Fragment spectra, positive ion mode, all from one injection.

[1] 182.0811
119.0497 11 C8H7O+ (loss of CH5NO2)
123.0446 24 C7H7O2+ (loss of C2H5NO)
136.0760 100 C8H10NO+ (loss of CH2O2)
147.0444 16 C9H7O2+ (loss of H2O + NH3)
154.0503 5
164.0709 5
165.0551 65 C9H9O3+ (loss of NH3)
165.1022 4
182.0815 35 precursor
Call: Neutral formula C9H11NO3 ([M+H]+); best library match Tyrosine, SMILES c1cc(CC(N)C(=O)O)ccc1O. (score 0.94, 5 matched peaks). It comes off at 210 s.

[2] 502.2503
70.0660 99 C4H8N+
86.0973 16 C5H12N+
110.0721 19 C5H8N3+
115.0872 24 C5H11N2O+
132.1024 19 C6H14NO2+
148.0608 17 C5H10NO4+
156.0773 100 C6H10N3O2+
198.1248 25 C9H16N3O2+
226.1194 65 C10H16N3O3+
235.1449 9 C13H19N2O2+
241.0818 10
265.1552 39 C14H21N2O3+
275.1395 10 C15H19N2O3+
283.1663 9 C14H23N2O4+
293.1514 16 C15H21N2O4+
318.1293 13
355.1620 12 C15H23N4O6+ (loss of C6H13NO3)
387.1523 20 C15H23N4O8+ (loss of C6H13NO)
Call: C21H36N5O9+; most likely C21H35N5O9 as [M+H]+. No structure assigned. It comes off at 210 s.

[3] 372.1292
70.0659 12 C4H8N+
84.0452 22 C4H6NO+
97.0293 26 C5H5O2+
115.0393 11 C5H7O3+
129.0662 15
150.0919 18 C9H12NO+
198.0768 14 C9H12NO4+ (loss of C7H10O5)
210.0769 48 C10H12NO4+ (loss of C6H10O5)
222.0767 22 C11H12NO4+ (loss of C5H10O5)
226.0716 31 C10H12NO5+ (loss of C6H10O4)
240.1004 15 C12H16O5+•
308.1181 16
325.1413 19
326.1269 25
336.1093 29 C16H18NO7+ (loss of 2 H2O)
354.1195 76 C16H20NO8+ (loss of H2O)
354.1678 14
372.1322 100 precursor
Call: Composition C16H22NO9+; not identified further. It comes off at 210 s.

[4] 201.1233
70.0659 10 C4H8N+ (loss of C5H9NO3)
72.0816 4
84.0451 3
123.0921 68 C7H11N2+ (loss of C2H6O3)
155.0818 9 C7H11N2O2+ (loss of C2H6O)
165.1029 4 C9H13N2O+ (loss of 2 H2O)
183.0777 8
183.1132 100 C9H15N2O2+ (loss of H2O)
201.1239 37 precursor
Call: Composition C9H17N2O3+; not identified further. It comes off at 211 s.

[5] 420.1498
57.0343 4 C3H5O+
73.0292 17 C3H5O2+
85.0292 8 C4H5O2+
86.0971 4 C5H12N+
97.0292 8 C5H5O2+
108.0450 20 C6H6NO+
115.0395 8 C5H7O3+
126.0555 100 C6H8NO2+
132.1028 6 C6H14NO2+
239.1033 4
240.0867 4
258.0979 9 C11H16NO6+ (loss of C6H10O5)
288.1087 17 C12H18NO7+ (loss of C5H8O4)
336.1553 5
337.1408 12
402.1354 4
402.1825 5
420.1496 14 precursor
Call: C17H26NO11+; most likely C17H25NO11 as [M+H]+. No structure assigned. It comes off at 211 s.

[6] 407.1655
57.0349 7
73.0292 19 C3H5O2+
97.0291 6 C5H5O2+
115.0397 3
130.0503 11 C5H8NO3+
131.0540 5
197.0926 11 C9H13N2O3+
221.0930 4
227.0755 5
227.1041 4 C10H15N2O4+ (loss of C6H12O6)
239.0753 6
239.1040 7 C11H15N2O4+ (loss of C5H12O6)
245.1138 10 C10H17N2O5+ (loss of C6H10O5)
257.0851 4
257.1139 15 C11H17N2O5+ (loss of C5H10O5)
275.1245 100 C11H19N2O6+ (loss of C5H8O4)
Call: C16H27N2O10+; most likely C16H26N2O10 as [M+H]+. No structure assigned. It comes off at 211 s.

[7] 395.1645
72.0816 26 C4H10N+
150.0917 20 C9H12NO+
177.0341 20
182.1180 7 C10H16NO2+
198.1128 7 C10H16NO3+ (loss of C5H11NO7)
203.0136 12
212.0561 10 C9H10NO5+ (loss of C6H17NO5)
216.1238 15 C10H18NO4+ (loss of C5H9NO6)
217.0281 9
221.0244 17
233.1138 10 C9H17N2O5+ (loss of C6H10O5)
250.0955 8
307.0694 8
311.1247 100 C14H19N2O6+ (loss of CH8O4)
323.1260 6 C15H19N2O6+ (loss of H8O4)
341.1361 16 C15H21N2O7+ (loss of 3 H2O)
359.1456 23 C15H23N2O8+ (loss of 2 H2O)
377.1544 8
Call: C15H27N2O10+; most likely C15H26N2O10 as [M+H]+. No structure assigned. Class: Carboxylic acids and derivatives. It comes off at 212 s.

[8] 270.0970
70.0660 7 C4H8N+
87.0448 19 C4H7O2+ (loss of C8H9NO4)
88.0481 7
110.0720 3
124.0398 5 C6H6NO2+ (loss of C6H10O4)
165.1030 4
166.1062 6
173.0924 3
181.0977 3
183.1134 35
184.1169 20
210.0767 5 C10H12NO4+ (loss of C2H4O2)
224.0919 6 C11H14NO4+ (loss of CH2O2)
227.0795 24 C10H13NO5+•
252.0871 81 C12H14NO5+ (loss of H2O)
252.1682 3
253.0898 5
270.0983 100 precursor
Call: C12H16NO6+; most likely C12H15NO6 as [M+H]+. No structure assigned. Class: Carboxylic acids and derivatives. It comes off at 213 s.

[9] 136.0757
91.0549 77 C7H7+ (loss of CH3NO)
109.0652 3
118.0657 4 C8H8N+ (loss of H2O)
119.0496 61 C8H7O+ (loss of NH3)
136.0761 100 precursor
Call: Composition C8H10NO+; not identified further. Possibly formed in the source. It comes off at 213 s.

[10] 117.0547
57.0343 100 C3H5O+ (loss of C2H4O2)
61.0292 19 C2H5O2+ (loss of C3H4O)
71.0499 3
72.0816 18
117.0552 34 precursor
Call: Composition C5H9O3+; not identified further. It comes off at 213 s.

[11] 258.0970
57.0343 8 C3H5O+
73.0292 22 C3H5O2+ (loss of C8H11NO4)
108.0450 24 C6H6NO+ (loss of C5H10O5)
126.0554 100 C6H8NO2+ (loss of C5H8O4)
240.0865 4
258.0989 8 precursor
Call: Level 3: related to the [M+H]+ ion of 5-Methyluridine, Cc1cn(C2OC(CO)C(O)C2O)c(=O)[nH]c1=O, with +CH -N (-0.9952 Da). 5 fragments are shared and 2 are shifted. So [M+H]+ of C11H15NO6. The scaffold is a hypothesis. It comes off at 213 s.

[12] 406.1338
57.0343 5 C3H5O+
70.0660 8 C4H8N+
73.0292 15 C3H5O2+
84.0452 5 C4H6NO+
97.0291 41 C5H5O2+
127.0399 5 C6H7O3+
130.0504 100 C5H8NO3+
142.0503 14 C6H8NO3+
192.0659 7 C10H10NO3+
226.0718 47 C10H12NO5+ (loss of C6H12O6)
228.1005 8
238.0718 60 C11H12NO5+ (loss of C5H12O6)
256.0821 43 C11H14NO6+ (loss of C5H10O5)
274.0930 11 C11H16NO7+ (loss of C5H8O4)
275.1250 10
319.1387 9
342.1669 12
388.1717 9
Call: Composition C16H24NO11+; not identified further. It comes off at 213 s.

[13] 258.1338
57.0344 8 C3H5O+
73.0292 20 C3H5O2+ (loss of C9H15NO3)
84.0452 3
86.0972 4 C5H12N+ (loss of C7H8O5)
97.0291 3
108.0450 23 C6H6NO+ (loss of C6H14O4)
126.0554 100 C6H8NO2+ (loss of C6H12O3)
158.1181 5 C8H16NO2+ (loss of C4H4O3)
168.0370 4
212.1287 4 C11H18NO3+ (loss of CH2O2)
240.0877 5
258.1347 12 precursor
Call: Composition C12H20NO5+; not identified further. It comes off at 214 s.

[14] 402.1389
73.0293 16 C3H5O2+
81.0342 15 C5H5O+
84.0451 15 C4H6NO+
86.0975 23 C5H12N+
97.0289 17 C5H5O2+
127.0392 16 C6H7O3+
132.1021 25 C6H14NO2+
155.0109 18
177.0337 20
192.0656 18 C10H10NO3+
215.0241 25
241.0831 16
252.0864 20
270.0982 88 C12H16NO6+ (loss of C5H8O4)
270.9804 28
337.1416 28
384.1338 19
402.1429 100 precursor
Call: Composition C17H24NO10+; not identified further. This ion alone may not settle the call. It comes off at 215 s.

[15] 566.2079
86.0971 5
123.0447 6 C7H7O2+
136.0762 47
147.0442 4
165.0551 76 C9H9O3+
182.0819 100 C9H12NO3+
220.8149 5
Call: Level 4: C23H36NO15+. It comes off at 215 s.

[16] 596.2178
68.1012 4
85.0292 5 C4H5O2+
111.0448 6 C6H7O2+
136.0761 48
165.0549 75 C9H9O3+
182.0818 100 C9H12NO3+
416.1610 5
445.7176 4
Call: Level 4: C24H38NO16+. It comes off at 217 s.

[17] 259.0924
72.0816 51 C4H10N+ (loss of C6H5NO6)
81.0344 40 C5H5O+ (loss of C5H10N2O5)
84.0452 84 C4H6NO+ (loss of C6H9NO5)
84.0816 56 C5H10N+ (loss of C5H5NO6)
86.0972 68 C5H12N+ (loss of C5H3NO6)
116.0714 30 C5H10NO2+ (loss of C5H5NO4)
126.0555 31 C6H8NO2+ (loss of C4H7NO4)
127.0593 21
130.0503 60 C5H8NO3+ (loss of C5H7NO3)
130.0869 24 C6H12NO2+ (loss of C4H3NO4)
147.0769 100 C5H11N2O3+ (loss of C5H4O3)
169.0975 28 C8H13N2O2+ (loss of C2H2O4)
195.0772 26 C9H11N2O3+ (loss of CH2O2 + H2O)
213.1263 25
223.0721 40 C10H11N2O4+ (loss of 2 H2O)
241.0831 27 C10H13N2O5+ (loss of H2O)
241.1190 49
242.1026 34
Call: Composition C10H15N2O6+; not identified further. It comes off at 218 s.

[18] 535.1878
76.0514 6
84.0450 12 C4H6NO+
102.0553 24 C4H8NO2+
106.0616 7
130.0503 42 C5H8NO3+
148.0609 100 C5H10NO4+
168.0653 9
196.0602 11 C7H8N4O3+•
214.0711 25 C9H12NO5+
241.0827 18 C10H13N2O5+
242.0660 7
259.0924 20
260.0762 14 C8H12N4O6+•
275.1355 6 C10H19N4O5+
277.1038 52 C10H17N2O7+
297.1091 8 C13H17N2O6+
441.1371 6 C15H25N2O13+ (loss of C5H6N2)
517.2162 7
Call: C20H31N4O13+; most likely C20H30N4O13 as [M+H]+. No structure assigned. It comes off at 220 s.
Possible structures for C20H30N4O13 [M+H]+ (probability): 0.15 NC(CCC(=O)NC(CCC(=O)NC(CCC(=O)NC(CCC(=O)O)C(=O)O)C(=O)O)C(=O)O)C(=O)O (in silico); 0.14 NC(CCC(=O)NC(CCC(=O)NC(CCC(=O)O)C(=O)NC(CCC(=O)O)C(=O)O)C(=O)O)C(=O)O; 0.10 NC(CCC(=O)NC(CCC(=O)O)C(=O)NC(CCC(=O)NC(CCC(=O)O)C(=O)O)C(=O)O)C(=O)O; 0.61 something else

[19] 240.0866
70.0659 42 C4H8N+ (loss of C7H6O5)
81.0342 7 C5H5O+ (loss of C6H9NO4)
84.0452 18 C4H6NO+ (loss of C7H8O4)
85.0293 5 C4H5O2+ (loss of C7H9NO3)
97.0291 7 C5H5O2+ (loss of C6H9NO3)
110.0603 8 C6H8NO+ (loss of C5H6O4)
110.0715 13
116.0711 7 C5H10NO2+ (loss of C6H4O3)
122.0968 10 C8H12N+ (loss of C3H2O5)
152.0349 6 C7H6NO3+ (loss of C4H8O2)
164.0707 5 C9H10NO2+ (loss of C2H4O3)
194.0820 24 C10H12NO3+ (loss of CH2O2)
210.1135 9
222.0756 17
222.1128 21
223.0734 6
223.1083 7
240.0874 100 precursor
Call: Composition C11H14NO5+; not identified further. It comes off at 221 s.

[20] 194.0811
69.0343 15 C4H5O+ (loss of C6H7NO2)
81.0343 2 C5H5O+ (loss of C5H7NO2)
83.0135 1 C4H3O2+ (loss of C6H9NO)
86.0608 9 C4H8NO+ (loss of C6H4O2)
98.0607 7 C5H8NO+ (loss of C5H4O2)
109.0290 14 C6H5O2+ (loss of C4H7NO)
110.0606 5 C6H8NO+ (loss of C4H4O2)
125.0478 1
126.0553 2 C6H8NO2+ (loss of C4H4O)
138.0552 1 C7H8NO2+ (loss of C3H4O)
138.0918 1 C8H12NO+ (loss of C2O2)
148.0760 5 C9H10NO+ (loss of CH2O2)
152.0710 11 C8H10NO2+ (loss of C2H2O)
158.0604 1 C10H8NO+ (loss of 2 H2O)
159.0447 2 C10H7O2+ (loss of H2O + NH3)
166.0867 4 C9H12NO2+ (loss of CO)
176.0711 6 C10H10NO2+ (loss of H2O)
194.0815 100 precursor
Call: Composition C10H12NO3+; not identified further. Possibly formed in the source. It comes off at 221 s.

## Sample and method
Source given for the study: cereal vinegar sediment (food)
Mass spectrometer: Q Exactive HF-X
Preparation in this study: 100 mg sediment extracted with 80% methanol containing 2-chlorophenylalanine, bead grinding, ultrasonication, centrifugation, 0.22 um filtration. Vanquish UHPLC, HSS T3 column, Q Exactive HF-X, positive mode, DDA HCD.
Method: positive mode, HSS T3, Q Exactive HF-X
Material: cereal vinegar sediment
Extract: 80% methanol
Title: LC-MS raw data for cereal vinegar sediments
Keywords: cereal vinegar sediment, LC-MS
